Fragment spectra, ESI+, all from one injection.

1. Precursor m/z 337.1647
105.0698:282[C8H9+] 107.0855:365[C8H11+] 119.0855:347[C9H11+] 133.1013:284[C10H13+] 135.0804:278[C9H11O+] 143.0856:272[C11H11+ (C7H14O6 lost)] 145.1011:354[C11H13+ (C7H12O6 lost)] 157.1011:407[C12H13+ (C6H12O6 lost)] 159.1170:342[C12H15+ (C6H10O6 lost)] 161.0960:301[C11H13O+ (C7H12O5 lost)] 171.1167:423[C13H15+ (C5H10O6 lost)] 173.0961:391[C12H13O+ (C6H12O5 lost)] 175.1118:300[C12H15O+ (C6H10O5 lost)] 185.0961:282[C13H13O+ (C5H12O5 lost)] 185.1325:307[C14H17+ (C4H8O6 lost)] 187.1117:327[C13H15O+ (C5H10O5 lost)] 189.0909:316[C12H13O2+ (C6H12O4 lost)] 199.1116:353[C14H15O+ (C4H10O5 lost)] 203.1065:301[C13H15O2+ (C5H10O4 lost)] 213.1272:384[C15H17O+ (C3H8O5 lost)] 217.1221:350[C14H17O2+ (C4H8O4 lost)] 227.1431:319[C16H19O+ (C2H6O5 lost)] 231.1010:385[C14H15O3+ (C4H10O3 lost)] 231.1374:499[C15H19O2+ (C3H6O4 lost)] 241.1225:294[C16H17O2+ (C2H8O4 lost)] 245.1176:324[C15H17O3+ (C3H8O3 lost)] 245.1538:418[C16H21O2+ (C2H4O4 lost)] 255.1380:383[C17H19O2+ (CH6O4 lost)] 259.1331:502[C16H19O3+ (C2H6O3 lost)] 273.1487:832[C17H21O3+ (CH2O2 + H2O lost)] 277.1441:327[C16H21O4+ (C2H4O2 lost)] 291.1593:504[C17H23O4+ (CH2O2 lost)] 301.1436:579[C18H21O4+ (2 H2O lost)] 319.1198:274 319.1544:877[C18H23O5+ (H2O lost)] 337.1653:999[C18H25O6+ precursor]
-> Ion C18H25O6+, likely [M+H]+ of C18H24O6; structure open. Retention 6.1 min.

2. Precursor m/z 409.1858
95.0492:399[C6H7O+] 107.0857:484[C8H11+] 109.0648:489[C7H9O+] 119.0856:463[C9H11+] 135.0805:406[C9H11O+] 145.1013:389[C11H13+] 147.0807:394[C10H11O+] 157.1013:423[C12H13+] 159.0804:392[C11H11O+] 159.1169:403[C12H15+] 161.0960:398[C11H13O+] 171.1167:431[C13H15+] 189.0909:391[C12H13O2+] 199.1117:402[C14H15O+] 201.0912:385[C13H13O2+] 211.1121:385[C15H15O+ (C6H14O7 lost)] 215.1073:511[C14H15O2+ (C7H14O6 lost)] 227.1073:384[C15H15O2+ (C6H14O6 lost)] 229.1227:427[C15H17O2+ (C6H12O6 lost)] 243.1382:411[C16H19O2+ (C5H10O6 lost)] 257.1169:481[C16H17O3+ (C5H12O5 lost)] 267.1380:416[C18H19O2+ (C3H10O6 lost)] 271.1332:519[C17H19O3+ (C4H10O5 lost)] 285.1136:444 285.1487:640[C18H21O3+ (C3H8O5 lost)] 299.1645:497[C19H23O3+ (C2H6O5 lost)] 313.1438:615[C19H21O4+ (C2H8O4 lost)] 327.1595:742[C20H23O4+ (CH6O4 lost)] 331.1173:424[C18H19O6+ (C3H10O2 lost)] 331.1544:577[C19H23O5+ (C2H6O3 lost)] 345.1351:401 345.1701:877[C20H25O5+ (CH2O2 + H2O lost)] 373.1649:785[C21H25O6+ (2 H2O lost)] 391.1371:401 391.1761:999[C21H27O7+ (H2O lost)] 409.1866:955[C21H29O8+ precursor]
-> Ion C21H29O8+, likely [M+H]+ of C21H28O8; structure open. Likely class: Prenol lipids. Retention 6.0 min.

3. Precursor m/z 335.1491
105.0699:224[C8H9+] 107.0856:264[C8H11+] 109.0648:212[C7H9O+] 119.0856:280[C9H11+] 133.1011:218[C10H13+] 135.0805:209[C9H11O+] 145.1012:295[C11H13+ (C7H10O6 lost)] 157.1012:286[C12H13+ (C6H10O6 lost)] 159.0805:226[C11H11O+ (C7H12O5 lost)] 159.1169:338[C12H15+ (C6H8O6 lost)] 161.0962:219[C11H13O+ (C7H10O5 lost)] 171.1167:236[C13H15+ (C5H8O6 lost)] 173.0961:284[C12H13O+ (C6H10O5 lost)] 183.1168:227[C14H15+ (C4H8O6 lost)] 185.1326:215[C14H17+ (C4H6O6 lost)] 187.1117:268[C13H15O+ (C5H8O5 lost)] 201.0907:212[C13H13O2+ (C5H10O4 lost)] 201.1275:213[C14H17O+ (C4H6O5 lost)] 211.1122:226[C15H15O+ (C3H8O5 lost)] 215.1065:317[C14H15O2+ (C4H8O4 lost)] 225.1274:222[C16H17O+ (C2H6O5 lost)] 229.1221:383[C15H17O2+ (C3H6O4 lost)] 243.1023:200[C15H15O3+ (C3H8O3 lost)] 243.1383:410[C16H19O2+ (C2H4O4 lost)] 257.1181:297[C16H17O3+ (C2H6O3 lost)] 271.1332:468[C17H19O3+ (CH2O2 + H2O lost)] 271.1693:299 273.1486:220[C17H21O3+ (CH2O3 lost)] 275.1289:285[C16H19O4+ (C2H4O2 lost)] 289.1438:530[C17H21O4+ (CH2O2 lost)] 299.1281:299[C18H19O4+ (2 H2O lost)] 299.1647:276 303.1310:209 317.1390:698[C18H21O5+ (H2O lost)] 317.1755:452 335.1492:999[C18H23O6+ precursor]
-> Ion formula C18H23O6+; adduct and structure open. Retention 6.1 min.

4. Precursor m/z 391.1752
83.0493:172[C5H7O+] 95.0494:176[C6H7O+] 107.0856:182[C8H11+] 109.0649:244[C7H9O+] 119.0857:180[C9H11+] 131.0857:170[C10H11+] 133.1013:190[C10H13+] 145.1015:178[C11H13+] 147.0805:177[C10H11O+] 149.0235:999[C8H5O3+] 149.0963:176[C10H13O+] 157.1012:234[C12H13+] 161.0965:171[C11H13O+] 173.0962:184[C12H13O+] 183.1167:186[C14H15+] 211.1125:187[C15H15O+ (C6H12O6 lost)] 225.1277:208[C16H17O+ (C5H10O6 lost)] 239.1079:182 241.1226:192[C16H17O2+ (C5H10O5 lost)] 246.2217:319 253.1223:202[C17H17O2+ (C4H10O5 lost)] 264.2326:236 267.1381:234[C18H19O2+ (C3H8O5 lost)] 271.1336:177[C17H19O3+ (C4H8O4 lost)] 281.1539:186[C19H21O2+ (C2H6O5 lost)] 285.1487:232[C18H21O3+ (C3H6O4 lost)] 295.1329:186[C19H19O3+ (C2H8O4 lost)] 299.1647:213[C19H23O3+ (C2H4O4 lost)] 309.1484:230[C20H21O3+ (CH6O4 lost)] 313.1440:243[C19H21O4+ (C2H6O3 lost)] 327.1595:349[C20H23O4+ (CH2O2 + H2O lost)] 345.1705:302[C20H25O5+ (CH2O2 lost)] 355.1553:263[C21H23O5+ (2 H2O lost)] 373.1275:191 373.1657:480[C21H25O6+ (H2O lost)] 391.1766:847[C21H27O7+ precursor]
-> Ion formula C21H27O7+; adduct and structure open. Retention 5.9 min.

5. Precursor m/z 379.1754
107.0855:225[C8H11+] 109.0648:253[C7H9O+] 119.0856:243[C9H11+] 133.1012:276[C10H13+] 145.1012:235[C11H13+] 157.1011:234[C12H13+] 171.1168:303[C13H15+] 173.0960:229[C12H13O+] 185.1326:235[C14H17+ (C6H10O7 lost)] 187.1115:225[C13H15O+ (C7H12O6 lost)] 199.1116:289[C14H15O+ (C6H12O6 lost)] 213.0914:229[C14H13O2+ (C6H14O5 lost)] 215.1067:254[C14H15O2+ (C6H12O5 lost)] 227.1070:296[C15H15O2+ (C5H12O5 lost)] 231.1376:285[C15H19O2+ (C5H8O5 lost)] 241.1226:331[C16H17O2+ (C4H10O5 lost)] 255.1020:226 255.1382:418[C17H19O2+ (C3H8O5 lost)] 269.1177:232[C17H17O3+ (C3H10O4 lost)] 269.1538:334[C18H21O2+ (C2H6O5 lost)] 273.1129:258[C16H17O4+ (C4H10O3 lost)] 273.1489:290[C17H21O3+ (C3H6O4 lost)] 283.1332:295[C18H19O3+ (C2H8O4 lost)] 287.1289:261[C17H19O4+ (C3H8O3 lost)] 287.1646:265[C18H23O3+ (C2H4O4 lost)] 297.1488:372[C19H21O3+ (CH6O4 lost)] 301.1440:415[C18H21O4+ (C2H6O3 lost)] 315.1235:226[C18H19O5+ (C2H8O2 lost)] 315.1593:613[C19H23O4+ (CH2O2 + H2O lost)] 319.1548:247[C18H23O5+ (C2H4O2 lost)] 333.1328:252[C18H21O6+ (C2H6O lost)] 333.1706:358[C19H25O5+ (CH2O2 lost)] 343.1543:539[C20H23O5+ (2 H2O lost)] 361.1279:324 361.1657:701[C20H25O6+ (H2O lost)] 379.1760:999[C20H27O7+ precursor]
-> Ion C20H27O7+, likely [M+H]+ of C20H26O7; structure open. Retention 5.8 min.

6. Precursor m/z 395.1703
107.0856:397[C8H11+] 109.0649:427[C7H9O+] 119.0857:384[C9H11+] 123.0805:351[C8H11O+] 133.1012:368[C10H13+] 145.1013:376[C11H13+] 157.1013:408[C12H13+] 161.0962:384[C11H13O+] 171.1169:434[C13H15+] 173.0963:396[C12H13O+] 177.0910:345[C11H13O2+] 187.1118:359[C13H15O+] 199.1116:346[C14H15O+ (C6H12O7 lost)] 201.0913:351[C13H13O2+ (C7H14O6 lost)] 215.1070:466[C14H15O2+ (C6H12O6 lost)] 225.1281:361[C16H17O+ (C4H10O7 lost)] 229.1226:493[C15H17O2+ (C5H10O6 lost)] 243.1385:461[C16H19O2+ (C4H8O6 lost)] 253.1234:435[C17H17O2+ (C3H10O6 lost)] 257.1176:505[C16H17O3+ (C4H10O5 lost)] 267.1383:360[C18H19O2+ (C2H8O6 lost)] 271.1334:657[C17H19O3+ (C3H8O5 lost)] 285.1489:613[C18H21O3+ (C2H6O5 lost)] 289.1438:409[C17H21O4+ (C3H6O4 lost)] 299.1283:471[C18H19O4+ (C2H8O4 lost)] 303.1599:411[C18H23O4+ (C2H4O4 lost)] 313.1438:588[C19H21O4+ (CH6O4 lost)] 317.1392:608[C18H21O5+ (C2H6O3 lost)] 331.1546:837[C19H23O5+ (CH2O2 + H2O lost)] 335.1502:352[C18H23O6+ (C2H4O2 lost)] 345.1346:345[C19H21O6+ (CH6O2 lost)] 349.1662:450 359.1493:738[C20H23O6+ (2 H2O lost)] 363.1489:381 377.1605:947[C20H25O7+ (H2O lost)] 395.1708:999[C20H27O8+ precursor]
-> Ion C20H27O8+, likely [M+H]+ of C20H26O8; structure open. Retention 5.9 min.

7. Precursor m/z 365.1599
105.0699:228[C8H9+] 107.0856:317[C8H11+] 109.0649:231[C7H9O+] 119.0856:252[C9H11+] 135.0805:359[C9H11O+] 145.1012:283[C11H13+] 157.1012:305[C12H13+] 159.1170:277[C12H15+] 161.0961:237[C11H13O+] 171.1169:293[C13H15+ (C6H10O7 lost)] 173.0960:298[C12H13O+ (C7H12O6 lost)] 185.0963:271[C13H13O+ (C6H12O6 lost)] 185.1324:262[C14H17+ (C5H8O7 lost)] 187.1114:252[C13H15O+ (C6H10O6 lost)] 199.1120:313[C14H15O+ (C5H10O6 lost)] 203.1068:232[C13H15O2+ (C6H10O5 lost)] 213.1275:305[C15H17O+ (C4H8O6 lost)] 217.1224:286[C14H17O2+ (C5H8O5 lost)] 227.1069:321[C15H15O2+ (C4H10O5 lost)] 241.1225:380[C16H17O2+ (C3H8O5 lost)] 245.1172:250[C15H17O3+ (C4H8O4 lost)] 255.1382:363[C17H19O2+ (C2H6O5 lost)] 259.1331:372[C16H19O3+ (C3H6O4 lost)] 269.1175:245[C17H17O3+ (C2H8O4 lost)] 273.1489:318[C17H21O3+ (C2H4O4 lost)] 283.1331:312[C18H19O3+ (CH6O4 lost)] 287.1284:422[C17H19O4+ (C2H6O3 lost)] 301.1439:585[C18H21O4+ (CH2O2 + H2O lost)] 301.1801:260 305.1391:242[C17H21O5+ (C2H4O2 lost)] 319.1544:459[C18H23O5+ (CH2O2 lost)] 329.1384:443[C19H21O5+ (2 H2O lost)] 329.1754:304 347.1495:623[C19H23O6+ (H2O lost)] 347.1865:283 365.1609:999[C19H25O7+ precursor]
-> Ion formula C19H25O7+; adduct and structure open. Retention 5.9 min.

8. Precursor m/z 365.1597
95.0492:283[C6H7O+] 107.0856:340[C8H11+] 109.0648:305[C7H9O+] 119.0856:330[C9H11+] 135.0804:452[C9H11O+] 145.1012:337[C11H13+] 157.1012:390[C12H13+] 171.1167:336[C13H15+ (C6H10O7 lost)] 173.0958:294[C12H13O+ (C7H12O6 lost)] 185.0960:282[C13H13O+ (C6H12O6 lost)] 187.1118:292[C13H15O+ (C6H10O6 lost)] 199.1120:315[C14H15O+ (C5H10O6 lost)] 203.1064:267[C13H15O2+ (C6H10O5 lost)] 213.1276:383[C15H17O+ (C4H8O6 lost)] 217.1225:335[C14H17O2+ (C5H8O5 lost)] 227.1070:354[C15H15O2+ (C4H10O5 lost)] 227.1425:317[C16H19O+ (C3H6O6 lost)] 241.1220:458[C16H17O2+ (C3H8O5 lost)] 245.1165:310[C15H17O3+ (C4H8O4 lost)] 255.1383:390[C17H19O2+ (C2H6O5 lost)] 259.1331:433[C16H19O3+ (C3H6O4 lost)] 269.1174:296[C17H17O3+ (C2H8O4 lost)] 273.1489:425[C17H21O3+ (C2H4O4 lost)] 283.1334:360[C18H19O3+ (CH6O4 lost)] 283.1693:282 287.1285:517[C17H19O4+ (C2H6O3 lost)] 301.1440:684[C18H21O4+ (CH2O2 + H2O lost)] 301.1802:340 305.1399:320 319.1546:577[C18H23O5+ (CH2O2 lost)] 329.1384:497[C19H21O5+ (2 H2O lost)] 329.1756:356 333.1393:326 347.1492:814[C19H23O6+ (H2O lost)] 347.1863:432 365.1595:999[C19H25O7+ precursor]
-> Ion formula C19H25O7+; adduct and structure open. Retention 6.0 min.

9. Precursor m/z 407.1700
95.0491:254[C6H7O+] 107.0856:267[C8H11+] 109.0648:305[C7H9O+] 119.0855:256[C9H11+] 135.0806:242[C9H11O+] 145.1013:287[C11H13+] 157.1014:270[C12H13+] 159.0805:257[C11H11O+] 161.0959:252[C11H13O+] 171.1168:251[C13H15+] 173.0959:260[C12H13O+] 215.1070:233[C14H15O2+ (C7H12O6 lost)] 227.1066:273[C15H15O2+ (C6H12O6 lost)] 237.1282:235[C17H17O+ (C4H10O7 lost)] 241.1226:379[C16H17O2+ (C5H10O6 lost)] 255.1384:347[C17H19O2+ (C4H8O6 lost)] 269.1179:262[C17H17O3+ (C4H10O5 lost)] 269.1539:313[C18H21O2+ (C3H6O6 lost)] 283.1333:403[C18H19O3+ (C3H8O5 lost)] 287.1283:235[C17H19O4+ (C4H8O4 lost)] 297.1490:320[C19H21O3+ (C2H6O5 lost)] 301.1440:380[C18H21O4+ (C3H6O4 lost)] 311.1282:326[C19H19O4+ (C2H8O4 lost)] 315.1596:325[C19H23O4+ (C2H4O4 lost)] 325.1436:333[C20H21O4+ (CH6O4 lost)] 325.1806:236 329.1393:346[C19H21O5+ (C2H6O3 lost)] 343.1546:575[C20H23O5+ (CH2O2 + H2O lost)] 343.1913:249 347.1505:243 361.1656:367[C20H25O6+ (CH2O2 lost)] 371.1485:449[C21H23O6+ (2 H2O lost)] 371.1873:255 389.1604:652[C21H25O7+ (H2O lost)] 389.1996:315 407.1705:999[C21H27O8+ precursor]
-> Ion formula C21H27O8+; adduct and structure open. Retention 5.9 min.

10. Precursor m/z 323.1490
95.0492:278[C6H7O+] 105.0699:228[C8H9+] 107.0855:242[C8H11+] 109.0648:330[C7H9O+] 119.0855:231[C9H11+] 123.0804:229[C8H11O+] 131.0704:326[C6H11O3+ (C11H12O3 lost)] 133.1011:252[C10H13+ (C7H10O6 lost)] 145.1011:301[C11H13+ (C6H10O6 lost)] 147.0803:239[C10H11O+ (C7H12O5 lost)] 157.1011:331[C12H13+ (C5H10O6 lost)] 159.1169:292[C12H15+ (C5H8O6 lost)] 161.0960:286[C11H13O+ (C6H10O5 lost)] 171.1167:327[C13H15+ (C4H8O6 lost)] 173.0961:229[C12H13O+ (C5H10O5 lost)] 175.1118:296[C12H15O+ (C5H8O5 lost)] 185.0961:230[C13H13O+ (C4H10O5 lost)] 187.1120:221[C13H15O+ (C4H8O5 lost)] 189.0909:269[C12H13O2+ (C5H10O4 lost)] 189.1273:230[C13H17O+ (C4H6O5 lost)] 199.1117:345[C14H15O+ (C3H8O5 lost)] 203.1065:348[C13H15O2+ (C4H8O4 lost)] 213.1276:221[C15H17O+ (C2H6O5 lost)] 217.1212:410 231.1016:279[C14H15O3+ (C3H8O3 lost)] 231.1379:324[C15H19O2+ (C2H4O4 lost)] 245.1174:421[C15H17O3+ (C2H6O3 lost)] 259.1331:496[C16H19O3+ (CH2O2 + H2O lost)] 259.1692:239 263.1281:307[C15H19O4+ (C2H4O2 lost)] 277.1444:415[C16H21O4+ (CH2O2 lost)] 287.1282:335[C17H19O4+ (2 H2O lost)] 287.1642:306 305.1393:579[C17H21O5+ (H2O lost)] 305.1754:418 323.1488:999[C17H23O6+ precursor]
-> Ion C17H23O6+, likely [M+H]+ of C17H22O6; structure open. Retention 6.0 min.

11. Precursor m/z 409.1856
95.0492:418[C6H7O+] 107.0856:468[C8H11+] 109.0649:512[C7H9O+] 119.0856:403[C9H11+] 123.0804:396[C8H11O+] 135.0805:390[C9H11O+] 157.1012:490[C12H13+] 171.1166:416[C13H15+] 173.0961:478[C12H13O+] 187.1119:393[C13H15O+] 189.0910:417[C12H13O2+] 199.1115:463[C14H15O+] 215.1073:450[C14H15O2+ (C7H14O6 lost)] 225.1280:411[C16H17O+ (C5H12O7 lost)] 227.1073:387[C15H15O2+ (C6H14O6 lost)] 229.1227:472[C15H17O2+ (C6H12O6 lost)] 239.1078:428 253.1227:432 257.1175:523[C16H17O3+ (C5H12O5 lost)] 267.1382:416[C18H19O2+ (C3H10O6 lost)] 271.1334:451[C17H19O3+ (C4H10O5 lost)] 285.1489:563[C18H21O3+ (C3H8O5 lost)] 299.1284:457[C18H19O4+ (C3H10O4 lost)] 299.1646:493[C19H23O3+ (C2H6O5 lost)] 303.1235:403[C17H19O5+ (C4H10O3 lost)] 313.1439:540[C19H21O4+ (C2H8O4 lost)] 327.1597:732[C20H23O4+ (CH6O4 lost)] 331.1178:403[C18H19O6+ (C3H10O2 lost)] 331.1549:479[C19H23O5+ (C2H6O3 lost)] 345.1377:653 345.1702:635[C20H25O5+ (CH2O2 + H2O lost)] 355.1543:389[C21H23O5+ (3 H2O lost)] 373.1649:739[C21H25O6+ (2 H2O lost)] 391.1382:429 391.1766:873[C21H27O7+ (H2O lost)] 409.1871:999[C21H29O8+ precursor]
-> Ion C21H29O8+, likely [M+H]+ of C21H28O8; structure open. Retention 5.9 min.

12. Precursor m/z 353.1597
95.0492:338[C6H7O+] 107.0856:328[C8H11+] 109.0649:403[C7H9O+] 119.0856:409[C9H11+] 123.0804:335[C8H11O+] 133.1012:370[C10H13+] 145.1012:438[C11H13+] 157.1013:377[C12H13+ (C6H12O7 lost)] 159.0806:372[C11H11O+ (C7H14O6 lost)] 159.1169:406[C12H15+ (C6H10O7 lost)] 161.0961:357[C11H13O+ (C7H12O6 lost)] 171.1168:356[C13H15+ (C5H10O7 lost)] 173.0963:442[C12H13O+ (C6H12O6 lost)] 175.1118:349[C12H15O+ (C6H10O6 lost)] 187.1118:441[C13H15O+ (C5H10O6 lost)] 189.0911:324[C12H13O2+ (C6H12O5 lost)] 191.1068:333[C12H15O2+ (C6H10O5 lost)] 201.0910:364[C13H13O2+ (C5H12O5 lost)] 201.1276:418[C14H17O+ (C4H8O6 lost)] 203.1069:358[C13H15O2+ (C5H10O5 lost)] 215.1071:520[C14H15O2+ (C4H10O5 lost)] 229.1225:661[C15H17O2+ (C3H8O5 lost)] 233.1165:366[C14H17O3+ (C4H8O4 lost)] 243.1382:575[C16H19O2+ (C2H6O5 lost)] 247.1327:373[C15H19O3+ (C3H6O4 lost)] 257.1174:463[C16H17O3+ (C2H8O4 lost)] 261.1489:410[C16H21O3+ (C2H4O4 lost)] 271.1332:496[C17H19O3+ (CH6O4 lost)] 275.1282:673[C16H19O4+ (C2H6O3 lost)] 289.1439:876[C17H21O4+ (CH2O2 + H2O lost)] 293.1391:381[C16H21O5+ (C2H4O2 lost)] 307.1546:556[C17H23O5+ (CH2O2 lost)] 317.1388:657[C18H21O5+ (2 H2O lost)] 317.1755:329 335.1495:932[C18H23O6+ (H2O lost)] 353.1592:999[C18H25O7+ precursor]
-> Ion C18H25O7+, likely [M+H]+ of C18H24O7; structure open. Retention 5.9 min.

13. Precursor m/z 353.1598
107.0855:396[C8H11+] 109.0648:412[C7H9O+] 119.0856:426[C9H11+] 123.0804:365[C8H11O+] 133.1012:395[C10H13+] 145.1013:398[C11H13+] 151.0755:486[C9H11O2+] 157.1013:390[C12H13+ (C6H12O7 lost)] 159.1170:394[C12H15+ (C6H10O7 lost)] 161.0963:373[C11H13O+ (C7H12O6 lost)] 173.0962:466[C12H13O+ (C6H12O6 lost)] 187.1119:497[C13H15O+ (C5H10O6 lost)] 189.0910:346[C12H13O2+ (C6H12O5 lost)] 191.1065:345[C12H15O2+ (C6H10O5 lost)] 201.0909:417[C13H13O2+ (C5H12O5 lost)] 201.1272:435[C14H17O+ (C4H8O6 lost)] 205.1221:369[C13H17O2+ (C5H8O5 lost)] 215.1067:553[C14H15O2+ (C4H10O5 lost)] 219.1018:345[C13H15O3+ (C5H10O4 lost)] 229.1223:648[C15H17O2+ (C3H8O5 lost)] 233.1165:413[C14H17O3+ (C4H8O4 lost)] 243.1018:343[C15H15O3+ (C3H10O4 lost)] 243.1383:636[C16H19O2+ (C2H6O5 lost)] 247.1322:443[C15H19O3+ (C3H6O4 lost)] 257.1176:498[C16H17O3+ (C2H8O4 lost)] 261.1489:501[C16H21O3+ (C2H4O4 lost)] 271.1332:467[C17H19O3+ (CH6O4 lost)] 275.1282:637[C16H19O4+ (C2H6O3 lost)] 289.1438:790[C17H21O4+ (CH2O2 + H2O lost)] 293.1392:390[C16H21O5+ (C2H4O2 lost)] 303.1281:375 307.1545:541[C17H23O5+ (CH2O2 lost)] 317.1386:657[C18H21O5+ (2 H2O lost)] 317.1753:460 335.1495:999[C18H23O6+ (H2O lost)] 353.1587:921[C18H25O7+ precursor]
-> Ion C18H25O7+, likely [M+H]+ of C18H24O7; structure open. Retention 6.0 min.

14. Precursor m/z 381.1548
107.0856:335[C8H11+] 109.0648:364[C7H9O+] 119.0856:344[C9H11+] 123.0805:338[C8H11O+] 135.0805:452[C9H11O+] 145.1012:392[C11H13+] 157.1013:376[C12H13+] 159.0806:340[C11H11O+] 171.1167:353[C13H15+] 173.0961:421[C12H13O+] 187.1119:344[C13H15O+ (C6H10O7 lost)] 199.1121:331[C14H15O+ (C5H10O7 lost)] 211.1121:338[C15H15O+ (C4H10O7 lost)] 215.1072:475[C14H15O2+ (C5H10O6 lost)] 229.1224:510[C15H17O2+ (C4H8O6 lost)] 243.1018:426[C15H15O3+ (C4H10O5 lost)] 243.1382:355[C16H19O2+ (C3H6O6 lost)] 257.1175:484[C16H17O3+ (C3H8O5 lost)] 257.1536:329[C17H21O2+ (C2H4O6 lost)] 271.1331:472[C17H19O3+ (C2H6O5 lost)] 275.1282:395[C16H19O4+ (C3H6O4 lost)] 285.1125:400[C17H17O4+ (C2H8O4 lost)] 285.1485:355[C18H21O3+ (CH4O5 lost)] 289.1439:370[C17H21O4+ (C2H4O4 lost)] 299.1281:437[C18H19O4+ (CH6O4 lost)] 299.1644:424 303.1230:585[C17H19O5+ (C2H6O3 lost)] 317.1391:671[C18H21O5+ (CH2O2 + H2O lost)] 317.1752:436 335.1491:429[C18H23O6+ (CH2O2 lost)] 345.1330:457[C19H21O6+ (2 H2O lost)] 345.1703:533 349.1280:414[C18H21O7+ (CH4O lost)] 363.1433:627[C19H23O7+ (H2O lost)] 363.1809:578 381.1531:999[C19H25O8+ precursor]
-> Ion C19H25O8+, likely [M+H]+ of C19H24O8; structure open. Retention 6.0 min.

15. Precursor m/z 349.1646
105.0699:218[C8H9+] 107.0856:240[C8H11+] 109.0649:218[C7H9O+] 119.0856:234[C9H11+] 133.1013:215[C10H13+] 145.1014:220[C11H13+] 157.1013:269[C12H13+ (C7H12O6 lost)] 159.1170:247[C12H15+ (C7H10O6 lost)] 161.0961:217[C11H13O+ (C8H12O5 lost)] 164.0708:301 171.1169:280[C13H15+ (C6H10O6 lost)] 173.0961:251[C12H13O+ (C7H12O5 lost)] 183.1168:244[C14H15+ (C5H10O6 lost)] 185.1328:209[C14H17+ (C5H8O6 lost)] 187.1116:230[C13H15O+ (C6H10O5 lost)] 197.1327:231[C15H17+ (C4H8O6 lost)] 199.1119:213[C14H15O+ (C5H10O5 lost)] 201.1274:222[C14H17O+ (C5H8O5 lost)] 211.1121:215[C15H15O+ (C4H10O5 lost)] 215.1072:226[C14H15O2+ (C5H10O4 lost)] 225.1276:290[C16H17O+ (C3H8O5 lost)] 229.1220:304[C15H17O2+ (C4H8O4 lost)] 239.1436:215[C17H19O+ (C2H6O5 lost)] 243.1380:408[C16H19O2+ (C3H6O4 lost)] 257.1540:375[C17H21O2+ (C2H4O4 lost)] 267.1382:253[C18H19O2+ (CH6O4 lost)] 271.1333:333[C17H19O3+ (C2H6O3 lost)] 285.1492:501[C18H21O3+ (CH2O2 + H2O lost)] 289.1450:275 303.1595:493[C18H23O4+ (CH2O2 lost)] 313.1436:377[C19H21O4+ (2 H2O lost)] 313.1802:258 317.1483:456 331.1545:664[C19H23O5+ (H2O lost)] 331.1910:288 349.1663:999[C19H25O6+ precursor]
-> Ion formula C19H25O6+; adduct and structure open. Retention 6.1 min.

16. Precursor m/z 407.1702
95.0492:228[C6H7O+] 107.0856:215[C8H11+] 109.0649:266[C7H9O+] 119.0856:291[C9H11+] 121.0649:273[C8H9O+] 135.0806:210[C9H11O+] 147.0804:238[C10H11O+] 157.1013:261[C12H13+] 159.0805:248[C11H11O+] 171.1170:239[C13H15+] 173.0964:243[C12H13O+] 183.1169:240[C14H15+] 211.1121:215[C15H15O+ (C6H12O7 lost)] 213.1276:333[C15H17O+ (C6H10O7 lost)] 227.1066:240[C15H15O2+ (C6H12O6 lost)] 241.1225:259[C16H17O2+ (C5H10O6 lost)] 255.1384:306[C17H19O2+ (C4H8O6 lost)] 269.1177:240[C17H17O3+ (C4H10O5 lost)] 269.1538:261[C18H21O2+ (C3H6O6 lost)] 283.1331:426[C18H19O3+ (C3H8O5 lost)] 297.1489:285[C19H21O3+ (C2H6O5 lost)] 301.1440:280[C18H21O4+ (C3H6O4 lost)] 311.1279:262[C19H19O4+ (C2H8O4 lost)] 315.1597:339[C19H23O4+ (C2H4O4 lost)] 325.1436:273[C20H21O4+ (CH6O4 lost)] 325.1802:215 329.1391:295[C19H21O5+ (C2H6O3 lost)] 343.1544:508[C20H23O5+ (CH2O2 + H2O lost)] 343.1913:226 347.1500:220[C19H23O6+ (C2H4O2 lost)] 361.1653:347[C20H25O6+ (CH2O2 lost)] 371.1489:306[C21H23O6+ (2 H2O lost)] 375.1497:215 389.1602:528[C21H25O7+ (H2O lost)] 389.1992:305 407.1701:999[C21H27O8+ precursor]
-> Ion formula C21H27O8+; adduct and structure open. Retention 6.0 min.

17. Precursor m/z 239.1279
85.0285:97[C4H5O2+ (C9H14O2 lost)] 89.0598:94[C4H9O2+ (C9H10O2 lost)] 93.0699:76[C7H9+ (C6H10O4 lost)] 105.0699:80[C8H9+ (C5H10O4 lost)] 107.0855:147[C8H11+ (C5H8O4 lost)] 109.0648:92[C7H9O+ (C6H10O3 lost)] 109.1012:120[C8H13+ (C5H6O4 lost)] 111.0441:101[C6H7O2+ (C7H12O2 lost)] 111.0804:108[C7H11O+ (C6H8O3 lost)] 119.0856:106[C9H11+ (C4H8O4 lost)] 121.1012:76[C9H13+ (C4H6O4 lost)] 123.0804:90[C8H11O+ (C5H8O3 lost)] 125.0961:99[C8H13O+ (C5H6O3 lost)] 133.1011:142[C10H13+ (C3H6O4 lost)] 135.0804:90[C9H11O+ (C4H8O3 lost)] 135.1168:108[C10H15+ (C3H4O4 lost)] 137.0597:116[C8H9O2+ (C5H10O2 lost)] 137.0961:115[C9H13O+ (C4H6O3 lost)] 141.0546:132[C7H9O3+ (C6H10O lost)] 147.0805:69[C10H11O+ (C3H8O3 lost)] 147.1168:71[C11H15+ (C2H4O4 lost)] 151.0754:82[C9H11O2+ (C4H8O2 lost)] 151.1118:87[C10H15O+ (C3H4O3 lost)] 161.0962:145[C11H13O+ (C2H6O3 lost)] 165.0910:69[C10H13O2+ (C3H6O2 lost)] 175.1117:118[C12H15O+ (CH2O2 + H2O lost)] 179.0704:128[C10H11O3+ (C3H8O lost)] 179.1065:242[C11H15O2+ (C2H4O2 lost)] 181.0858:90[C10H13O3+ (C3H6O lost)] 183.0652:73[C9H11O4+ (C4H8 lost)] 193.0859:111[C11H13O3+ (C2H6O lost)] 193.1223:226[C12H17O2+ (CH2O2 lost)] 197.1171:294[C11H17O3+ (C2H2O lost)] 203.1066:92[C13H15O2+ (2 H2O lost)] 221.1172:234[C13H17O3+ (H2O lost)] 239.1276:999[C13H19O4+ precursor]
-> Ion C13H19O4+, likely [M+H]+ of C13H18O4; structure open. Retention 5.9 min.

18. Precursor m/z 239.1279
83.0493:142[C5H7O+ (C8H12O3 lost)] 85.0285:883[C4H5O2+ (C9H14O2 lost)] 93.0699:156[C7H9+ (C6H10O4 lost)] 95.0855:435[C7H11+ (C6H8O4 lost)] 97.0648:370[C6H9O+ (C7H10O3 lost)] 105.0699:86[C8H9+ (C5H10O4 lost)] 107.0855:475[C8H11+ (C5H8O4 lost)] 109.0648:174[C7H9O+ (C6H10O3 lost)] 109.1012:169[C8H13+ (C5H6O4 lost)] 111.0441:147[C6H7O2+ (C7H12O2 lost)] 111.0804:111[C7H11O+ (C6H8O3 lost)] 113.0960:161[C7H13O+ (C6H6O3 lost)] 119.0855:143[C9H11+ (C4H8O4 lost)] 121.0648:255[C8H9O+ (C5H10O3 lost)] 123.0440:156[C7H7O2+ (C6H12O2 lost)] 123.0804:135[C8H11O+ (C5H8O3 lost)] 125.0961:999[C8H13O+ (C5H6O3 lost)] 133.1011:186[C10H13+ (C3H6O4 lost)] 135.0804:132[C9H11O+ (C4H8O3 lost)] 137.0961:863[C9H13O+ (C4H6O3 lost)] 139.0753:402[C8H11O2+ (C5H8O2 lost)] 151.0390:119[C8H7O3+ (C5H12O lost)] 151.1117:139[C10H15O+ (C3H4O3 lost)] 153.0909:221[C9H13O2+ (C4H6O2 lost)] 155.1066:205[C9H15O2+ (C4H4O2 lost)] 161.0961:453[C11H13O+ (C2H6O3 lost)] 163.0753:345[C10H11O2+ (C3H8O2 lost)] 175.1117:138[C12H15O+ (CH2O2 + H2O lost)] 179.1066:674[C11H15O2+ (C2H4O2 lost)] 181.0859:193[C10H13O3+ (C3H6O lost)] 183.0652:98[C9H11O4+ (C4H8 lost)] 193.1223:224[C12H17O2+ (CH2O2 lost)] 197.1171:316[C11H17O3+ (C2H2O lost)] 203.1066:270[C13H15O2+ (2 H2O lost)] 221.1173:732[C13H17O3+ (H2O lost)] 239.1275:616[C13H19O4+ precursor]
-> Ion C13H19O4+, likely [M+H]+ of C13H18O4; structure open. Retention 6.1 min.

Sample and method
Source given for the study: environmental samples
Mass spectrometer: Q Exactive
Material: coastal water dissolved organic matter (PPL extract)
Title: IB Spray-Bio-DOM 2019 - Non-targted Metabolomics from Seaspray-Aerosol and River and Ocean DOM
